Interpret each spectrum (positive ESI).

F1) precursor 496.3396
86.0975  41
104.1073  185 C5H14NO+
124.9999  61 C2H6O4P+
166.0625  26 C5H13NO3P+
184.0728  608 C5H15NO4P+
258.1103  36 C8H21NO6P+
313.2742  82 C19H37O3+
419.2540  37 C21H40O6P+
478.3292  498 C24H49NO6P+
494.7603  47
496.3389  999 C24H51NO7P+ (precursor)
Identity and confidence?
Lipid: LPC 16:0 (C24H50NO7P, [M+H]+). RT 102 s.

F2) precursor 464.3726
81.0733  27
109.1028  35
121.1008  32
133.1040  29
135.0803  48 C9H11O+
135.1128  37
147.1148  38
149.0944  52
153.0897  56 C9H13O2+
163.1481  193 C12H19+
167.1102  81
187.1483  194 C14H19+
205.1568  132
217.1594  31
223.1698  999 C14H23O2+
313.2084  30
331.2190  46
331.2616  27
365.3173  73 C27H41+
383.3251  74
387.3333  120
401.3447  109
411.3250  330 C28H43O2+
429.3364  506 C28H45O3+
446.3448  36
447.1711  36
447.3481  888 C28H47O4+
464.3750  950 C28H50NO4+ (precursor)
Which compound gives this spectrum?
Best ion formula, uncertain: C28H50NO4+. (p = 0.81). RT 104 s.

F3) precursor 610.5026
121.1031  35
184.0738  74
185.1180  28
279.2309  85 C18H31O2+
373.3373  27
389.3388  51 C26H45O2+
391.3601  32
403.3571  95 C27H47O2+
419.3612  31
435.3448  90 C27H47O4+
445.3509  52 C25H49O6+
447.2434  102
447.2573  29
461.3532  40
463.3358  41
463.3547  28
522.3536  143
523.3588  483
525.3494  30
539.4465  92 C36H59O3+
550.2830  35
550.3564  31
551.2695  38
557.4554  515 C36H61O4+
569.3069  31
575.4661  999 C36H63O5+
593.4775  774 C36H65O6+
610.5044  290 C36H68NO6+ (precursor)
Which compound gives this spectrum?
Likely formula C36H64O6 ([M+NH4]+, ion C36H68NO6+). (p = 0.94). RT 105 s.

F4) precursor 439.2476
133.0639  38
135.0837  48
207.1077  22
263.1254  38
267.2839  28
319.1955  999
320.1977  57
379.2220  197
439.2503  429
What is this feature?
Not annotated. RT 115 s.

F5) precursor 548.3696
86.0954  7 C5H12N+
104.1081  46
119.0869  26
133.0640  6 C9H9O+
184.0723  130 C5H15NO4P+
263.1290  11 C15H19O4+
365.3063  5 C23H41O3+
397.1985  13
489.2369  103
530.3632  59 C28H53NO6P+
531.2753  133
546.6115  8
548.3690  999 C28H55NO7P+ (precursor)
Which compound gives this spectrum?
Fragments are those of a lysophosphatidylcholine. Mass fits LPC 20:2, C28H54NO7P, as [M+H]+. RT 115 s.

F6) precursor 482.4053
89.0608  107
104.1080  103
133.0858  201
177.1114  111
184.0728  51
195.1210  29
239.1497  32
283.0526  27
283.1749  999 C12H27O7+
465.3747  402
What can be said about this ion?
Likely formula C25H52O7 ([M+NH4]+, ion C25H56NO7+). (p = 0.94). RT 119 s.
Chance of each structure for C25H52O7 [M+NH4]+: CCCCCCCCCCCCCOCCOCCOCCOCCOCCOCCO: 22%; CCCCCCCCCCCC(C)OCCOCCOCCOCCOCCOCCO (in silico): 10%; not listed: 68%

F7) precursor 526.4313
89.0598  50
133.0853  108
177.1111  53
221.1372  14
239.1477  13
283.1738  17
327.2018  490 C14H31O8+
397.0599  10
453.1213  30
509.1859  71
509.4030  108 C27H57O8+
526.4302  999 C27H60NO8+ (precursor)
Identity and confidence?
Likely formula C27H56O8 ([M+NH4]+, ion C27H60NO8+). Class: Organooxygen compounds. (p = 0.92). RT 120 s.

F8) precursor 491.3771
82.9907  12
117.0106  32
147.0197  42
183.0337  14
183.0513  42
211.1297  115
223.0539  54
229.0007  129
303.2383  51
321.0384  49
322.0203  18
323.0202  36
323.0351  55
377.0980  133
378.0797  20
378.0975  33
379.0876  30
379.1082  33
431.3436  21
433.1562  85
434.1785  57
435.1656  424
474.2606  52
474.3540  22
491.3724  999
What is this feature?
Not annotated. RT 123 s.

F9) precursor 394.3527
89.0605  144
133.0864  164
151.0966  34
177.1096  43
195.1222  999 C8H19O5+
377.3244  818 C21H45O5+
394.3510  601 C21H48NO5+ (precursor)
Best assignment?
Likely formula C21H44O5 ([M+NH4]+, ion C21H48NO5+). (p = 0.95). RT 127 s.
Chance of each structure for C21H44O5 [M+NH4]+: 2-[2-[2-(2-tridecoxyethoxy)ethoxy]ethoxy]ethanol, CCCCCCCCCCCCCOCCOCCOCCOCCO: 26%; 2-[2-[2-[2-(11-methyldodecoxy)ethoxy]ethoxy]ethoxy]ethanol, CC(C)CCCCCCCCCCOCCOCCOCCOCCO: 3%; not listed: 71%

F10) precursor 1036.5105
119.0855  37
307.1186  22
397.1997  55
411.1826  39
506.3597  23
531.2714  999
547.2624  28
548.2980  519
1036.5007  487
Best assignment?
No annotation. RT 129 s.

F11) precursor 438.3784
89.0610  127
133.0864  195
151.0964  22
177.1130  63
195.1219  27
239.1490  984 C10H23O6+
421.3513  513 C23H49O6+
438.3788  999 C23H52NO6+ (precursor)
Identity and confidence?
Likely formula C23H48O6 ([M+NH4]+, ion C23H52NO6+). (p = 0.98). RT 130 s.
Chance of each structure for C23H48O6 [M+NH4]+: 2-[2-[2-[2-(2-tridecoxyethoxy)ethoxy]ethoxy]ethoxy]ethanol, CCCCCCCCCCCCCOCCOCCOCCOCCOCCO: 20%; CCCCCCCCCCCC(C)OCCOCCOCCOCCOCCO (in silico): 8%; CC(C)CC(C)CCCC(C)CCOCCOCCOCCOCCOCCO: 3%; not listed: 69%

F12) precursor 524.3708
60.0834  11
86.0977  33
104.1076  150 C5H14NO+
124.9998  47 C2H6O4P+
166.0623  19
184.0728  470 C5H15NO4P+
258.1096  35 C8H21NO6P+
341.3056  67 C21H41O3+
447.2855  32 C23H44O6P+
506.3602  500 C26H53NO6P+
522.7029  50
524.3701  999 C26H55NO7P+ (precursor)
What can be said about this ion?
Lipid: LPC 18:0 (C26H54NO7P, [M+H]+). RT 142 s.

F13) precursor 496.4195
89.0606  57
133.0858  100
177.1118  57
184.0728  19
195.1227  14
239.1491  17
283.1753  557 C12H27O7+
479.3920  202 C26H55O7+
496.4207  999 C26H58NO7+ (precursor)
Annotation?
Likely formula C26H54O7 ([M+NH4]+, ion C26H58NO7+). (p = 0.99). RT 149 s.
Chance of each structure for C26H54O7 [M+NH4]+: 3,6,9,12,15,18-Hexaoxadotriacontan-1-ol, CCCCCCCCCCCCCCOCCOCCOCCOCCOCCOCCO: 30%; CCCCCCCCCCCCC(C)OCCOCCOCCOCCOCCOCCO (in silico): 7%; not listed: 63%

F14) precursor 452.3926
89.0615  107
133.0859  175
177.1128  50
195.1223  21
239.1496  897 C10H23O6+
435.3695  430 C24H51O6+
452.3950  999 C24H54NO6+ (precursor)
What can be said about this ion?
Likely formula C24H50O6 ([M+NH4]+, ion C24H54NO6+). (p = 0.98). RT 153 s.
Chance of each structure for C24H50O6 [M+NH4]+: CCCCCCCCCCCCCCOCCOCCOCCOCCOCCO: 43%; CCCCCCCCCCCCC(C)OCCOCCOCCOCCOCCO (in silico): 5%; not listed: 52%

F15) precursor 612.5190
139.1128  24
185.1167  39
195.1374  23
263.2354  37
279.2329  285 C18H31O2+
281.2467  33
293.2462  20
297.2418  126 C18H33O3+
315.2533  143 C18H35O4+
317.2678  26
375.3651  22
391.3575  106 C26H47O2+
393.3715  36
405.3760  102
421.3667  29
435.3464  190
523.4467  37
523.4704  21
541.4515  41
559.4726  476 C36H63O4+
577.4791  999 C36H65O5+
595.4920  769 C36H67O6+
612.5193  390 C36H70NO6+ (precursor)
What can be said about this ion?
Likely formula C36H66O6 ([M+NH4]+, ion C36H70NO6+). (p = 0.86). RT 153 s.

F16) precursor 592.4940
95.0872  21
171.0988  25
197.1329  26
265.2122  23
277.2239  20
279.2304  92 C18H31O2+
291.2307  28
371.3400  21
385.3475  24
389.3448  74
403.3583  269 C27H47O2+
425.3415  44
439.3530  21
443.3579  26
461.3539  68
461.3753  20
475.3718  55
521.4335  72 C36H57O2+
539.4493  177
557.4563  999 C36H61O4+
575.3725  35
575.4680  870 C36H63O5+
Which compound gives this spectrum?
Likely formula C36H62O5 ([M+NH4]+, ion C36H66NO5+). (p = 0.92). RT 161 s.

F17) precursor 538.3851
104.1077  24 C5H14NO+
119.0878  29
147.0683  9
184.0734  121 C5H15NO4P+
223.1737  6
283.0500  7
355.3282  10
371.2216  8
391.3458  6
404.2081  6
467.3719  7
480.2683  26
482.3543  7
485.4093  10
503.3992  8
503.4127  26
520.3719  63 C27H55NO6P+
521.3250  114
521.4189  80
521.4557  18
536.6559  5
538.3845  999 C27H57NO7P+ (precursor)
Annotation?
[M+H]+ of LPC 19:0, C27H56NO7P (rule-based lipid annotation). RT 163 s.

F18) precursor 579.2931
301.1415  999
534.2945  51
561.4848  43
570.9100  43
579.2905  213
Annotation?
The ion is C32H44NaO8+. (p = 0.96). RT 168 s.

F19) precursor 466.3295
155.0090  15
294.3151  269 C20H40N+
312.3258  113 C20H42NO+
392.2754  17
392.2970  27
403.3502  8
408.2136  6
423.2787  7
423.3047  7
431.3503  20
448.3156  117 C23H47NO5P+
448.3703  9
449.3569  8
449.4010  12
466.3283  999 C23H49NO6P+ (precursor)
Which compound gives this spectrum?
Likely formula C23H48NO6P ([M+H]+, ion C23H49NO6P+). (p = 0.97). RT 173 s.

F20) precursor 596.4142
59.0630  23
137.0591  133 C8H9O2+
277.0718  19
279.2329  32 C18H31O2+
280.2304  14
318.1105  25
403.3569  566 C27H47O2+
427.3550  49 C29H47O2+
445.2971  27
445.3802  21
468.3566  43
469.3542  14
525.4815  26
543.3701  118 C33H51O6+
543.3993  15
543.4705  106
560.4676  12
561.4838  417
578.4971  48
579.3731  24
579.4980  88
596.4161  999 C33H58NO8+ (precursor)
Best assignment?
Likely formula C33H54O8 ([M+NH4]+, ion C33H58NO8+). (p = 0.96). RT 174 s.

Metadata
Sample metadata: run type: pooled QC; method: positive mode QTOF
Dataset: Metabolomics Workbench ST000680 - GNPS - Functional genomics study on Non Alcoholic fatty liver disease (NAFLD) - part III
MassIVE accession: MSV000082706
